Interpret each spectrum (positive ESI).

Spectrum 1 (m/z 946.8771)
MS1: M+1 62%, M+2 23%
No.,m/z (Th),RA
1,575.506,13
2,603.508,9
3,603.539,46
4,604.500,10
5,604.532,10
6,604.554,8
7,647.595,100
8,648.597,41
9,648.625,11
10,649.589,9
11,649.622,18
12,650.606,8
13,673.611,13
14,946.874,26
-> Ion formula C60H116NO6+; adduct and structure open. Confidence 0.99. tR 10.5 min. Energy setting: 20.

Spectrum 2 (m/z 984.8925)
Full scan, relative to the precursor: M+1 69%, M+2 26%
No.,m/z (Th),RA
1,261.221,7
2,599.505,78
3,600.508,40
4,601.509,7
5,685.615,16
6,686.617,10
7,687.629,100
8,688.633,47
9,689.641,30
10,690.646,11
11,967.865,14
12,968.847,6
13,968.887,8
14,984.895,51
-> triacylglycerol; TG 60:4; C63H114O6; [M+NH4]+. Sum composition; the individual chains are not resolved. tR 10.5 min. Energy setting: 20.

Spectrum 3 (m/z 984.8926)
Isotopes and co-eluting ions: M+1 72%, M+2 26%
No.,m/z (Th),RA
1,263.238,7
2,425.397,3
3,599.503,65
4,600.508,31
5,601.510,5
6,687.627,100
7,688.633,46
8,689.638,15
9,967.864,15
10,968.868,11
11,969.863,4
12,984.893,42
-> [M+NH4]+ of TG 60:4, C63H114O6 (rule-based lipid annotation). tR 10.4 min. Energy setting: 20.

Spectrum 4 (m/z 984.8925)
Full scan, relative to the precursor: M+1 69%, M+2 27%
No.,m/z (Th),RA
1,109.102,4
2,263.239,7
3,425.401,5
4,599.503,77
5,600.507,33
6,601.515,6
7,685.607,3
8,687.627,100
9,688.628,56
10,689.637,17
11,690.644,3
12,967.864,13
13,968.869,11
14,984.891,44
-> Main product ions: 968.869 C62H114NO6+, 967.864 C63H115O6+, 688.628 C44H82NO4+, 687.627 C45H83O4+, 599.503 C39H67O4+. Ion formula C63H118NO6+; adduct and structure open. Class: Glycerolipids. Confidence 1.00. tR 10.5 min. Energy setting: 20.

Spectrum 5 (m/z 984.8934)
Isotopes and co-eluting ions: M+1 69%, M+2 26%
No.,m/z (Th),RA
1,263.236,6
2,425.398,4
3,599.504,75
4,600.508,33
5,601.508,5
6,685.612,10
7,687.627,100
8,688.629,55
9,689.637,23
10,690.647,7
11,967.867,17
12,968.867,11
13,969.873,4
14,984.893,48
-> [M+NH4]+ of TG 60:4, C63H114O6 (rule-based lipid annotation). Only the total of carbons and double bonds is known. tR 10.5 min. Energy setting: 20.

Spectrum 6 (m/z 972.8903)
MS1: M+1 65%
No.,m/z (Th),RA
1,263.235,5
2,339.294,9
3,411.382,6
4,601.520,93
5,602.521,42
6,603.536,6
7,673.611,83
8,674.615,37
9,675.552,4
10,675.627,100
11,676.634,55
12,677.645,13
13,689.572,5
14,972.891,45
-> triacylglycerol; TG 59:3; C62H114O6; [M+NH4]+. tR 10.6 min. Energy setting: 20.

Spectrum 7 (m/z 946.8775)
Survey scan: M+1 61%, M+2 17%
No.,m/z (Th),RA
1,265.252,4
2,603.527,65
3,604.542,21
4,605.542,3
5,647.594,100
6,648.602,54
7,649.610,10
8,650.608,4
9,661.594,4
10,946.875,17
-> C60H116NO6+; most likely C60H112O6 as [M+NH4]+. No structure assigned. Confidence 0.99. tR 10.4 min. Energy setting: 20.

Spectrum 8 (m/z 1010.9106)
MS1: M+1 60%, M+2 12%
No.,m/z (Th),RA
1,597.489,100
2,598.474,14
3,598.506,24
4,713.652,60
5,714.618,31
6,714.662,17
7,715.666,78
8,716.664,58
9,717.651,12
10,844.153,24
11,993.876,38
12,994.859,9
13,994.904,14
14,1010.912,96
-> Peaks explained: 714.662 C43H88NO6+, 598.506 C35H68NO6+, 597.489 C39H65O4+. Ion formula C65H120NO6+; adduct and structure open. Class: Glycerolipids. Confidence 0.96. tR 10.7 min. Energy setting: 20.

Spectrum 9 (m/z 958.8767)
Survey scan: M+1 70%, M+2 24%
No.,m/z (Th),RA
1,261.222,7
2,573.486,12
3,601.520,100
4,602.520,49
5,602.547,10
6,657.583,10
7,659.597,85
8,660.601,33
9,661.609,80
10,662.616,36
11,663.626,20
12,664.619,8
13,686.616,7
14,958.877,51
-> [M+NH4]+ of TG 58:3, C61H112O6 (rule-based lipid annotation). tR 10.4 min. Energy setting: 20.

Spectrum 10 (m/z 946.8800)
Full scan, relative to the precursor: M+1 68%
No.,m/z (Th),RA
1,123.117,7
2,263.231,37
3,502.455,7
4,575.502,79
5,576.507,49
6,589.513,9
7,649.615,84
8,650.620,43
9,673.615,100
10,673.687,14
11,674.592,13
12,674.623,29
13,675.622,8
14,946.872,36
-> Assigned ions: 673.615 C44H81O4+, 649.615 C42H81O4+, 575.502 C37H67O4+. Level 3: TG 57:2 | C60H112O6 | [M+NH4]+. tR 10.6 min. Energy setting: 20.

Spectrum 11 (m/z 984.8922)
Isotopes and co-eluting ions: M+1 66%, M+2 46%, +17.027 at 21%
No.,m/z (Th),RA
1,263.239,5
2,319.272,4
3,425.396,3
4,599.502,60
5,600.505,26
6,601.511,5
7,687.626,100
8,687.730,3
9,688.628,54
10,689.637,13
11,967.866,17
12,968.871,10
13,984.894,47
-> Ion formula C63H118NO6+; adduct and structure open. Class: Glycerolipids. Confidence 1.00. tR 10.4 min. Energy setting: 20.

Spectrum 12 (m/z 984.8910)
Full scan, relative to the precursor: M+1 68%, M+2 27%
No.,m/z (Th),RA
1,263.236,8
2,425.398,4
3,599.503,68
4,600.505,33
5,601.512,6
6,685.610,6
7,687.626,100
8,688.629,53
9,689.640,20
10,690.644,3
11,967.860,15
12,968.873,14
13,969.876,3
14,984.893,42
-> Main product ions: 687.626 C45H83O4+, 685.610 C45H81O4+, 599.503 C39H67O4+, 263.236 C18H31O+. Lipid: TG 60:4 (C63H114O6, [M+NH4]+). tR 10.5 min. Energy setting: 20.

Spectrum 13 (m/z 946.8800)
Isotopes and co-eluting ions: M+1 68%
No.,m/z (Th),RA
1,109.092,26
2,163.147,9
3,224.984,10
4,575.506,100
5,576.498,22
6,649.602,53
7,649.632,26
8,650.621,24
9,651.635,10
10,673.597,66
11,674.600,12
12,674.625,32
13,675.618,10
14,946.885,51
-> Ion formula C60H116NO6+; adduct and structure open. Confidence 0.96. tR 10.6 min. Energy setting: 20.

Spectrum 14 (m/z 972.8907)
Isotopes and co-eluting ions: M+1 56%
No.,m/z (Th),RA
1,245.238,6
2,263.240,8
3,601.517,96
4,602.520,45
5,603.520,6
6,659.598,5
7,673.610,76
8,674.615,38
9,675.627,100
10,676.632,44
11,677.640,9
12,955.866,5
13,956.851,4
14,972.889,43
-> Level 3: TG 59:3 | C62H114O6 | [M+NH4]+. Only the total of carbons and double bonds is known. tR 10.6 min. Energy setting: 20.

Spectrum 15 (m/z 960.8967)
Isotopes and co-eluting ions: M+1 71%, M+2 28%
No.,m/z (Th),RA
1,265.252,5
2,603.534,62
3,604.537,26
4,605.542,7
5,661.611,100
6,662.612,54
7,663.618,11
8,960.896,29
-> Ion formula C61H118NO6+; adduct and structure open. Class: Glycerolipids. Confidence 1.00. tR 10.6 min. Energy setting: 20.

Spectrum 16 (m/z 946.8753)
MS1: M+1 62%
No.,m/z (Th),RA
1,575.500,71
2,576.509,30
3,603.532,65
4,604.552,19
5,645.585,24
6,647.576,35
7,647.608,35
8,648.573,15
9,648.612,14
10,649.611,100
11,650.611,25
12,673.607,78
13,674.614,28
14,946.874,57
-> Ion formula C60H116NO6+; adduct and structure open. Confidence 0.99. tR 10.5 min. Energy setting: 20.

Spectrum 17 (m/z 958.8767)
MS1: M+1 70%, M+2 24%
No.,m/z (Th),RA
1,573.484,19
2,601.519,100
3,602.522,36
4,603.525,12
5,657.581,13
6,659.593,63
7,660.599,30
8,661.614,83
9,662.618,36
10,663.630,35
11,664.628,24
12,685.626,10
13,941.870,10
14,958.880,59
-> Main product ions: 663.630 C43H83O4+, 661.614 C43H81O4+, 601.519 C39H69O4+. Ion formula C61H116NO6+; adduct and structure open. Confidence 1.00. tR 10.4 min. Energy setting: 20.

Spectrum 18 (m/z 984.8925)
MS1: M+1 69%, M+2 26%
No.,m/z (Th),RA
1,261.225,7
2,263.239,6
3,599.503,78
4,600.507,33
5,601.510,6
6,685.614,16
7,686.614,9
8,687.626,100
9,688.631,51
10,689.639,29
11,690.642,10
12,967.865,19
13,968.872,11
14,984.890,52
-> Level 3: TG 60:4 | C63H114O6 | [M+NH4]+. Only the total of carbons and double bonds is known. tR 10.5 min. Energy setting: 20.

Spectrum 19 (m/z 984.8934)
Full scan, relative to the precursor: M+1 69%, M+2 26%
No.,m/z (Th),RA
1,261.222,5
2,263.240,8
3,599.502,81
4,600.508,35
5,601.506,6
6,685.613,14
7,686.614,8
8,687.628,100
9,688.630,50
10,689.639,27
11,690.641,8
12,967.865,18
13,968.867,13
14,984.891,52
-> Main product ions: 968.867 C62H114NO6+, 967.865 C63H115O6+, 687.628 C45H83O4+, 685.613 C45H81O4+, 599.502 C39H67O4+, 261.222 C18H29O+. triacylglycerol; TG 60:4; C63H114O6; [M+NH4]+. tR 10.5 min. Energy setting: 20.

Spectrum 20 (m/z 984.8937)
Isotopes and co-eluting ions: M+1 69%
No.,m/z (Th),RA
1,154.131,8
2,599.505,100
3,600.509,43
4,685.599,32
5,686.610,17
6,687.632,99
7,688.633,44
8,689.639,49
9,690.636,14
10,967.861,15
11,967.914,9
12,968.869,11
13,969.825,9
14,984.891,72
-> Ion formula C63H118NO6+; adduct and structure open. Class: Glycerolipids. Confidence 1.00. tR 10.6 min. Energy setting: 20.

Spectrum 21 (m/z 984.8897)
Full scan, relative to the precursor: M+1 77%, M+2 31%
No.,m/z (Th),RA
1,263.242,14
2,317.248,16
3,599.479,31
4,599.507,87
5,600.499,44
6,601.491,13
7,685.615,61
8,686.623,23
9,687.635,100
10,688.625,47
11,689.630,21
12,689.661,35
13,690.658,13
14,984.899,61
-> Main product ions: 688.625 C44H82NO4+, 685.615 C45H81O4+, 600.499 C38H66NO4+, 599.507 C39H67O4+. Ion formula C63H118NO6+; adduct and structure open. Confidence 0.96. tR 10.6 min. Energy setting: 20.

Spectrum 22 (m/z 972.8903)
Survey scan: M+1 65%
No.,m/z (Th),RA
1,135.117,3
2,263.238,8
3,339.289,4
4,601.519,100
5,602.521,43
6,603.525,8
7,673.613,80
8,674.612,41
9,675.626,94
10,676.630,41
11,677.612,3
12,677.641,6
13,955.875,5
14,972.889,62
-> Ion formula C62H118NO6+; adduct and structure open. Confidence 1.00. tR 10.6 min. Energy setting: 20.

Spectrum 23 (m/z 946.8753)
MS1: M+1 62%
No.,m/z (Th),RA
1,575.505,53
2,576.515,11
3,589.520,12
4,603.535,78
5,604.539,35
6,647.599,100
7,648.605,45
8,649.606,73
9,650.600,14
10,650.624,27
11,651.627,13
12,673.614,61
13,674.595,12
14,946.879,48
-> Peaks explained: 647.599 C42H79O4+, 603.535 C39H71O4+. Lipid: TG 57:2 (C60H112O6, [M+NH4]+). tR 10.5 min. Energy setting: 20.

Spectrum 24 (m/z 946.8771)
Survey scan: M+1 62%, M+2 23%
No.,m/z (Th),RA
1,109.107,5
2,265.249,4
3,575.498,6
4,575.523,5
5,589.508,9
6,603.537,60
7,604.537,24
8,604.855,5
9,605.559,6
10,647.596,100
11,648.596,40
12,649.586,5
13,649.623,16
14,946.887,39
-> Ion formula C60H116NO6+; adduct and structure open. Confidence 1.00. tR 10.5 min. Energy setting: 20.

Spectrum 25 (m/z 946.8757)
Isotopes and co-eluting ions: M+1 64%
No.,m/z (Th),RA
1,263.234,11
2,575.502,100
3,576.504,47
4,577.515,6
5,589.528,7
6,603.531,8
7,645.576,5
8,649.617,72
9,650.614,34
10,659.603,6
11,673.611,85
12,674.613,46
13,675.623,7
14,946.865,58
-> Main product ions: 673.611 C44H81O4+, 575.502 C37H67O4+. Level 3: TG 57:2 | C60H112O6 | [M+NH4]+. tR 10.6 min. Energy setting: 20.

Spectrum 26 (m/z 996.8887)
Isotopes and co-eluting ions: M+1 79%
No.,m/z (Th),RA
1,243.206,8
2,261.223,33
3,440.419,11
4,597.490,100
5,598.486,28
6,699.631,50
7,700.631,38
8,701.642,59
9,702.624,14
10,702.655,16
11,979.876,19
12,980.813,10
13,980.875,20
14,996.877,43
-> Assigned ions: 701.642 C46H85O4+, 699.631 C46H83O4+, 598.486 C38H64NO4+, 597.490 C39H65O4+. Ion formula C64H118NO6+; adduct and structure open. Class: Glycerolipids. Confidence 0.97. tR 10.4 min. Energy setting: 20.

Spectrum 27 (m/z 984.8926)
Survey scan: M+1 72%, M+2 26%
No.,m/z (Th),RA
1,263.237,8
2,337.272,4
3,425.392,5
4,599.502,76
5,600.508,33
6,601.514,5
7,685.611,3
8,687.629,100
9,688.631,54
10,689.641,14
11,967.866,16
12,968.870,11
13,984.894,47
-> Lipid: TG 60:4 (C63H114O6, [M+NH4]+). tR 10.4 min. Energy setting: 20.

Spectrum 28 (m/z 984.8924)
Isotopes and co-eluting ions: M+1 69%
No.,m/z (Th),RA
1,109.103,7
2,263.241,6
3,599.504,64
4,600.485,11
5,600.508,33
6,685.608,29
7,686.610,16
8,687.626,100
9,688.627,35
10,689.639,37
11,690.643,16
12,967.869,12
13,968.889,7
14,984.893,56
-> Ion formula C63H118NO6+; adduct and structure open. Confidence 1.00. tR 10.6 min. Energy setting: 20.

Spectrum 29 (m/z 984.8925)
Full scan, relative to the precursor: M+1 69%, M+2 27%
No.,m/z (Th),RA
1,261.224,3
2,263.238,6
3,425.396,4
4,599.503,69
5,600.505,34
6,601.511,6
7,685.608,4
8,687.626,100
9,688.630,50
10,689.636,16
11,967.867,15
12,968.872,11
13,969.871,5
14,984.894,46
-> Fragments: 967.867 C63H115O6+, 687.626 C45H83O4+, 599.503 C39H67O4+, 263.238 C18H31O+. Level 3: TG 60:4 | C63H114O6 | [M+NH4]+. Only the total of carbons and double bonds is known. tR 10.5 min. Energy setting: 20.

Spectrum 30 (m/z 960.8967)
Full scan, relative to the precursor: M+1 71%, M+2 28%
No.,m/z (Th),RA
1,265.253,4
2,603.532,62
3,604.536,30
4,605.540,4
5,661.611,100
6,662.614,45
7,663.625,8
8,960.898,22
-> Level 3: TG 58:2 | C61H114O6 | [M+NH4]+. tR 10.7 min. Energy setting: 20.

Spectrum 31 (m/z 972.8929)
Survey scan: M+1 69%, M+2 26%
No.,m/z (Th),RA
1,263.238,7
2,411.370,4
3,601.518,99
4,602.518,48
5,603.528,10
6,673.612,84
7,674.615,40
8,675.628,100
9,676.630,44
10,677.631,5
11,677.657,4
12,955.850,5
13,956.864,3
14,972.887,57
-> Precursor ion composition C62H118NO6+; no structure assigned. tR 10.6 min. Energy setting: 20.

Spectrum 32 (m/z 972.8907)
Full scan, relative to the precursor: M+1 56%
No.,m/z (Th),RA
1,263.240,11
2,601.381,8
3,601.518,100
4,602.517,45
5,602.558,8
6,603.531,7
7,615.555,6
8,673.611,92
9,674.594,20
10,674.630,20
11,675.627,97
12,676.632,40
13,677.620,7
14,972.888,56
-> Ion formula C62H118NO6+; adduct and structure open. Confidence 1.00. tR 10.5 min. Energy setting: 20.

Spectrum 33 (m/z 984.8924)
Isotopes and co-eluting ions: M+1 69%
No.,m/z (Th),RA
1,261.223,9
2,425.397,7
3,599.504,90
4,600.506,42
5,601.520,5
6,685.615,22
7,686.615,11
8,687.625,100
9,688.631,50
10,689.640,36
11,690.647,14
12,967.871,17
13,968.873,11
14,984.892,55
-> triacylglycerol; TG 60:4; C63H114O6; [M+NH4]+. tR 10.6 min. Energy setting: 20.

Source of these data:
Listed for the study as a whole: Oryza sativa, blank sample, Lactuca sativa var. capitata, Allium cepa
Instrument: Waters Xevo G2 Q-Tof
This injection: tissue: seed; cultivar: Tanbaguro; organism: Glycine max
Data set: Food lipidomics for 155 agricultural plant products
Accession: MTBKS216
